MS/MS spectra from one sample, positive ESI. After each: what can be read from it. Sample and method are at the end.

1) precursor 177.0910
115.054 5 [C9H7+]; 117.070 37 [C9H9+]; 145.065 100 [C10H9O+]; 177.091 94 [C11H13O2+ (precursor)]
Result: The ion is C11H13O2+. Elutes at 438 s.

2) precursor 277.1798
55.055 3 [C4H7+]; 83.086 5 [C6H11+]; 117.070 8 [C9H9+]; 137.060 34 [C8H9O2+];
145.065 49 [C10H9O+]; 162.067 11 [C10H10O2+•]; 175.075 4 [C11H11O2+]; 177.091 100 [C11H13O2+];
189.091 3 [C12H13O2+]; 259.169 3 [C17H23O2+]; 277.179 3 [C17H25O3+ (precursor)]
Result: [M+H-H2O]+ of 6-Gingerol (C17H26O4); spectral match. CCCCCC(O)CC(=O)CCc1ccc(O)c(OC)c1. (Benzenoids > Phenols). Elutes at 438 s.

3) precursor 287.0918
131.049 11 [C9H7O+]; 168.005 7; 183.029 100 [C8H7O5+]; 186.015 11;
287.091 54 [C16H15O5+ (precursor)]
Result: [M+H]+ of C16H14O5. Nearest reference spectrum Dihydrooroxylin A, COc1c(O)cc2c(c1O)C(=O)CC(c1ccccc1)O2; the fit is partial, so an isomer is as likely. Belongs to Flavonoids. Elutes at 427 s.

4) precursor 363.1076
86.099 5; 243.066 9 [C14H11O4+]; 255.065 13 [C15H11O4+]; 271.060 17 [C15H11O5+];
272.068 94 [C15H12O5+•]; 287.091 83 [C16H15O5+]; 299.055 100 [C16H11O6+]; 307.851 6;
331.081 39 [C17H15O7+]
Result: Neutral formula C18H18O8 ([M+H]+); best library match methyl asterrate, SMILES COC(=O)c1cc(O)cc(OC)c1Oc1cc(C)cc(O)c1C(=O)OC. Belongs to Benzenoids / Benzene and substituted derivatives. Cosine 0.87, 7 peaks. Elutes at 394 s.

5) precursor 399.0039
320.046 4; 324.966 7 [C14H7Cl2O5+]; 339.990 100 [C15H10Cl2O5+•]; 355.013 26 [C16H13Cl2O5+];
366.977 27 [C16H9Cl2O6+]
Result: Ion C17H13Cl2O7+, likely [M+H]+ of C17H12Cl2O7; structure open. Class: Benzofurans. Elutes at 411 s.
Candidates for C17H12Cl2O7 [M+H]+, with the chance of each: Geodin, COC(=O)C1=CC(=O)C=C(OC)C12Oc1c(Cl)c(C)c(Cl)c(O)c1C2=O: 0.27 | COC(=O)C1=CC(=O)C=C(C)C12Oc1c(Cl)c(OC)c(Cl)c(O)c1C2=O (in silico): 0.04 | something else: 0.69

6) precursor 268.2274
55.055 5 [C4H7+]; 57.070 100 [C4H9+]; 67.055 12 [C5H7+]; 74.097 26 [C4H12N+];
81.070 12 [C6H9+]; 83.086 6 [C6H11+]; 86.060 5 [C4H8NO+]; 95.085 14 [C7H11+];
109.101 18 [C8H13+]; 127.112 31 [C8H15O+]; 142.123 28 [C8H16NO+]; 154.122 4 [C9H16NO+];
167.143 6 [C11H19O+]; 169.159 13 [C11H21O+]; 195.140 5; 240.231 7 [C15H30NO+];
250.216 9 [C16H28NO+]; 268.227 99 [C16H30NO2+ (precursor)]
Result: The ion is C16H30NO2+. Elutes at 428 s.

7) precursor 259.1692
55.055 15 [C4H7+]; 97.101 6 [C7H13+]; 131.049 7 [C9H7O+]; 137.060 16 [C8H9O2+];
143.049 24 [C10H7O+]; 151.075 6 [C9H11O2+]; 157.065 16 [C11H9O+]; 163.075 34 [C10H11O2+];
171.080 18 [C12H11O+]; 175.075 64 [C11H11O2+]; 176.083 10 [C11H12O2+•]; 177.091 8 [C11H13O2+];
185.096 13 [C13H13O+]; 189.091 55 [C12H13O2+]; 203.106 23 [C13H15O2+]; 217.122 8 [C14H17O2+];
227.143 12 [C16H19O+]; 259.169 100 [C17H23O2+ (precursor)]
Result: The ion is C17H23O2+. Elutes at 439 s.

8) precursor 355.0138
320.045 17 [C16H13ClO5+•]; 324.967 3; 339.990 100 [C15H10Cl2O5+•]; 355.014 68 [C16H13Cl2O5+ (precursor)]
Result: The ion is C16H13Cl2O5+. Class: Benzopyrans. May be an in-source fragment. Elutes at 412 s.

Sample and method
Acquired on: Q Exactive
Preparation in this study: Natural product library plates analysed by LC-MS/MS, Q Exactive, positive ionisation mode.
Study design: A library of natural product samples arranged in multi-well plates was profiled by LC-MS/MS in positive mode on a Q Exactive for GNPS spectral library building. No treatment comparison is designed.
Material: natural product library plate
Method: Q Exactive, positive mode
Title: NIH NPAC ACONN Natural Products - Q-Exactive - Positive
Accession: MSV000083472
